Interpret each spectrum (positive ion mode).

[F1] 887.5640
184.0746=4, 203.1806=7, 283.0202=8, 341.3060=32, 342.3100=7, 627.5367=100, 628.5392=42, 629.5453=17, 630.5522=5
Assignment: Likely formula C47H83O13P ([M+H]+, ion C47H84O13P+). Likely class: Glycerophospholipids. (p = 0.99). Retention 8.8 min.
Peak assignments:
627.5367: C41H71O4+
341.3060: C21H41O3+
283.0202: C8H12O9P+
203.1806: C15H23+

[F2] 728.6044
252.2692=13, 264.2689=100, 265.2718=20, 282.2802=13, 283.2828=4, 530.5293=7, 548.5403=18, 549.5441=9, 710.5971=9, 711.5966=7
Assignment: Level 3: HexCer 18:1;O2/18:0 | C42H81NO8 | [M+H]+. Double-bond positions are not determined. Retention 11.1 min.
Peak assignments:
710.5971: C42H80NO7+ loss of H2O
548.5403: C36H70NO2+
530.5293: C36H68NO+
282.2802: C18H36NO+
264.2689: C18H34N+
252.2692: C17H34N+

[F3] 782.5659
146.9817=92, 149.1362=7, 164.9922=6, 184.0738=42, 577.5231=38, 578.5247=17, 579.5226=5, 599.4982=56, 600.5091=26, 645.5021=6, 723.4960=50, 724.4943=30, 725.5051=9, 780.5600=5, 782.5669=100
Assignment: [M+Na]+ of PC 34:1, C42H82NO8P. (p = 0.93). Retention 12.3 min.
Peak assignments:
725.5051: C39H75NaO8P+ loss of C3H7N
723.4960: C39H73NaO8P+ loss of C3H9N
577.5231: C40H67NO+•
164.9922: C2H7NaO5P+
146.9817: C2H5NaO4P+

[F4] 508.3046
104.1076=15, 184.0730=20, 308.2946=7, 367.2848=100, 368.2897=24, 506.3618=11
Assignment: Composition C24H47NO8P+; not identified further. Likely class: Glycerophospholipids. (p = 1.00). Retention 7.4 min.
Peak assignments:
367.2848: C22H39O4+
308.2946: C20H38NO+
184.0730: C5H15NO4P+
104.1076: C5H14NO+

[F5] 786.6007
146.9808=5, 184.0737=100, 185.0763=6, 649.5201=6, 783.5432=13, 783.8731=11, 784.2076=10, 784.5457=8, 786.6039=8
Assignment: Composition C44H85NO8P+; not identified further. Likely class: Glycerophospholipids. (p = 1.00). Retention 11.1 min.
Peak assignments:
786.6039: C44H85NO8P+ precursor
184.0737: C5H15NO4P+

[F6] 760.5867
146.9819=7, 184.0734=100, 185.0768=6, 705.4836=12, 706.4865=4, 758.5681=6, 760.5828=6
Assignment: Likely formula C42H82NO8P ([M+H]+, ion C42H83NO8P+). Likely class: Glycerophospholipids. (p = 0.94). Retention 9.5 min.
Peak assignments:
760.5828: C42H83NO8P+ precursor
184.0734: C5H15NO4P+

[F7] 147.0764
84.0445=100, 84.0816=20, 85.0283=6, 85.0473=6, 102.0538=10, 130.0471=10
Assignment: Glutamine, C5H10N2O3, [M+H]+, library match (level 2). SMILES N=C(O)CCC(N)C(=O)O. Belongs to Carboxylic acids and derivatives. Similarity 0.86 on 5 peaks. Retention 0.3 min.
Peak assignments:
85.0283: C4H5O2+ loss of CH6N2O
84.0445: C4H6NO+ loss of CH5NO2

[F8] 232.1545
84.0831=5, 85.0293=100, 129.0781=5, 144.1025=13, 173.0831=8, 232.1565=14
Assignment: Composition C11H22NO4+; not identified further. Likely class: Fatty Acyls. (p = 1.00). Retention 0.6 min.
Peak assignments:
232.1565: C11H22NO4+ precursor
144.1025: C7H14NO2+ loss of C4H8O2
85.0293: C4H5O2+

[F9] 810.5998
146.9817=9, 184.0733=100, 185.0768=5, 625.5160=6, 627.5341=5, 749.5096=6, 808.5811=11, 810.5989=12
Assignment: Likely formula C46H84NO8P ([M+H]+, ion C46H85NO8P+). Likely class: Glycerophospholipids. (p = 0.94). Retention 9.4 min.
Peak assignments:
810.5989: C46H85NO8P+ precursor
627.5341: C41H71O4+
184.0733: C5H15NO4P+

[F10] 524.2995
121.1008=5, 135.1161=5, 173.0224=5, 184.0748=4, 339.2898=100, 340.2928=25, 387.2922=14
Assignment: Composition C24H47NO9P+; not identified further. Likely class: Glycerophospholipids. (p = 1.00). Retention 6.9 min.
Peak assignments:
339.2898: C21H39O3+
184.0748: C12H10NO+
135.1161: C10H15+
121.1008: C9H13+

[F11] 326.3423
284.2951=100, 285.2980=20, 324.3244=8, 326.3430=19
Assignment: Likely formula C21H43NO ([M+H]+, ion C21H44NO+). Likely class: Fatty Acyls. (p = 0.97). Retention 9.8 min.
Candidates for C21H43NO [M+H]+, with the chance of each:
N-propan-2-yloctadecanamide, CCCCCCCCCCCCCCCCCC(=O)NC(C)C (33%)
16-methyl-N-propan-2-ylheptadecanamide, CC(C)CCCCCCCCCCCCCCC(=O)NC(C)C (3%)
none of these (64%)
Peak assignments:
326.3430: C21H44NO+ precursor
284.2951: C18H38NO+ loss of C3H6

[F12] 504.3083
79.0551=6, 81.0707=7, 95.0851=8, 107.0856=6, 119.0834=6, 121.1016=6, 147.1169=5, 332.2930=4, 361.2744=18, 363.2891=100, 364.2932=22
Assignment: lysophosphatidylethanolamine; LPE 20:3; C25H46NO7P; [M+H]+. Retention 6.9 min.
Peak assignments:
363.2891: C23H39O3+
361.2744: C23H37O3+
332.2930: C22H38NO+
147.1169: C11H15+
121.1016: C9H13+
107.0856: C8H11+
95.0851: C7H11+
81.0707: C6H9+
79.0551: C6H7+

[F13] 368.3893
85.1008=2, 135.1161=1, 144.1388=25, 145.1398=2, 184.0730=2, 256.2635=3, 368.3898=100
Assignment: Likely formula C24H49NO ([M+H]+, ion C24H50NO+). Likely class: Fatty Acyls. (p = 0.74). Retention 10.3 min.
Candidates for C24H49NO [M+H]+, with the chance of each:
2-ethyl-N,N-bis(2-ethylhexyl)hexanamide, CCCCC(CC)CN(CC(CC)CCCC)C(=O)C(CC)CCCC (6%)
N-hexadecyl-2-propylpentanamide, CCCCCCCCCCCCCCCCNC(=O)C(CCC)CCC (4%)
N-hexadecyloctanamide, CCCCCCCCCCCCCCCCNC(=O)CCCCCCC (3%)
none of these (87%)
Peak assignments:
368.3898: C24H50NO+ precursor
256.2635: C16H34NO+
144.1388: C8H18NO+
135.1161: C10H15+
85.1008: C6H13+

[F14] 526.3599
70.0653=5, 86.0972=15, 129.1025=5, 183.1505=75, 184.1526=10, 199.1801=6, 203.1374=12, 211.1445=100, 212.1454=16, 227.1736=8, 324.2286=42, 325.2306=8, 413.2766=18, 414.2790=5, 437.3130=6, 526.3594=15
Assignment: Likely formula C26H47N5O6 ([M+H]+, ion C26H48N5O6+). Likely class: Polypeptides. (p = 0.99). Retention 4.0 min.
Peak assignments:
526.3594: C26H48N5O6+ precursor
437.3130: C23H41N4O4+ loss of C3H7NO2
413.2766: C20H37N4O5+
324.2286: C17H30N3O3+
211.1445: C11H19N2O2+
199.1801: C11H23N2O+
129.1025: C6H13N2O+
86.0972: C5H12N+
70.0653: C4H8N+

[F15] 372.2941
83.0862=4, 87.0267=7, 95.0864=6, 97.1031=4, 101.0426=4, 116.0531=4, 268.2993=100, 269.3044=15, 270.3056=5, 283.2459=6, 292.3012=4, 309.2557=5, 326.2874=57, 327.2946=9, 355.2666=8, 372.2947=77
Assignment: Likely formula C21H41NO2S ([M+H]+, ion C21H42NO2S+). Likely class: Carboxylic acids and derivatives. (p = 0.94). Retention 8.7 min.
Candidates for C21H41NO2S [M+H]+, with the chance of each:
CCCCCCCCCCCCCCCCCC1NC(C(=O)O)CS1 (in silico) (22%)
none of these (78%)
Peak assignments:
372.2947: C21H42NO2S+ precursor
355.2666: C21H39O2S+ loss of NH3
326.2874: C20H40NS+ loss of CH2O2
292.3012: C20H38N+ loss of CH4O2S
283.2459: C18H35S+ loss of C3H7NO2
268.2993: C18H38N+
116.0531: C5H10NS+
101.0426: C5H9S+
95.0864: C7H11+
87.0267: C4H7S+
83.0862: C6H11+

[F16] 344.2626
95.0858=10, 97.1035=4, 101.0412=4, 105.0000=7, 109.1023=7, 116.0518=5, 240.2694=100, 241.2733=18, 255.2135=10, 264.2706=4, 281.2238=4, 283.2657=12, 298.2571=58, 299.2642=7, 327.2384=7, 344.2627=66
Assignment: Likely formula C19H37NO2S ([M+H]+, ion C19H38NO2S+). Likely class: Carboxylic acids and derivatives. (p = 0.97). Retention 7.8 min.
Candidates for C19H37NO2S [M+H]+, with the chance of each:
CCCCCCCCCCCCCCCC1NC(C(=O)O)CS1 (in silico) (21%)
none of these (79%)
Peak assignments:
344.2627: C19H38NO2S+ precursor
298.2571: C18H36NS+ loss of CH2O2
255.2135: C16H31S+ loss of C3H7NO2
240.2694: C16H34N+
116.0518: C5H10NS+
105.0000: C3H5O2S+
101.0412: C5H9S+
95.0858: C7H11+

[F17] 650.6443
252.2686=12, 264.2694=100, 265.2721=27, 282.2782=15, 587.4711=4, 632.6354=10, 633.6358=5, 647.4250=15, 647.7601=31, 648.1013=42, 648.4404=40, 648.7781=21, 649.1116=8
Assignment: Fragments are those of a ceramide. Mass fits Cer 18:1;O2/24:0, C42H83NO3, as [M+H]+. Retention 11.5 min.
Peak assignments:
632.6354: C42H82NO2+ loss of H2O
282.2782: C18H36NO+
264.2694: C18H34N+
252.2686: C17H34N+

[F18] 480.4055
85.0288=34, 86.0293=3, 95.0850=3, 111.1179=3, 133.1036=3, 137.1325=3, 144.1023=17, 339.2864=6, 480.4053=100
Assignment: Composition C29H54NO4+; not identified further. Likely class: Fatty Acyls. (p = 0.97). Retention 8.3 min.
Peak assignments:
480.4053: C29H54NO4+ precursor
144.1023: C7H14NO2+
137.1325: C10H17+
95.0850: C7H11+
85.0288: C4H5O2+

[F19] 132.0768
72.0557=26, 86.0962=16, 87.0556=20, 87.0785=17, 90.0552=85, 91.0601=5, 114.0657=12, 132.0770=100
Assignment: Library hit: Creatine; C4H9N3O2; [M+H]+; CN(CC(=O)O)C(=N)N. Belongs to Organic acids and derivatives > Carboxylic acids and derivatives. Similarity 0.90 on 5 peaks. Retention 0.3 min.
Peak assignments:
132.0770: C4H10N3O2+ precursor
114.0657: C4H8N3O+ loss of H2O
90.0552: C3H8NO2+ loss of CH2N2
87.0556: C3H7N2O+ loss of CH3NO

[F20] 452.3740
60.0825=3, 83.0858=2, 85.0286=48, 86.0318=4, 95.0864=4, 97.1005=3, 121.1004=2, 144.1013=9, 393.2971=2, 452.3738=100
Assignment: Fragments are those of a acylcarnitine. Mass fits CAR 20:2, C27H49NO4, as [M+H]+. Retention 7.7 min.
Peak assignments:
452.3738: C27H50NO4+ precursor
144.1013: C7H14NO2+
121.1004: C9H13+
97.1005: C7H13+
95.0864: C7H11+
85.0286: C4H5O2+
83.0858: C6H11+

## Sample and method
Source given for the study: food metagenome
Mass spectrometer: maXis
Study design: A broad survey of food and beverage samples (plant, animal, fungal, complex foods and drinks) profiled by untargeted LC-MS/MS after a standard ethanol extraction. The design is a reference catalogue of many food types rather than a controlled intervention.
This injection: method: C18 reverse phase UHPLC, ESI positive, Bruker maXis impact HD; extract: ethanol-water (19:1); setting: solid material, frozen; material: Chicken_ground
Title: GFOP - Food - Beverage - Data set 1
Keywords: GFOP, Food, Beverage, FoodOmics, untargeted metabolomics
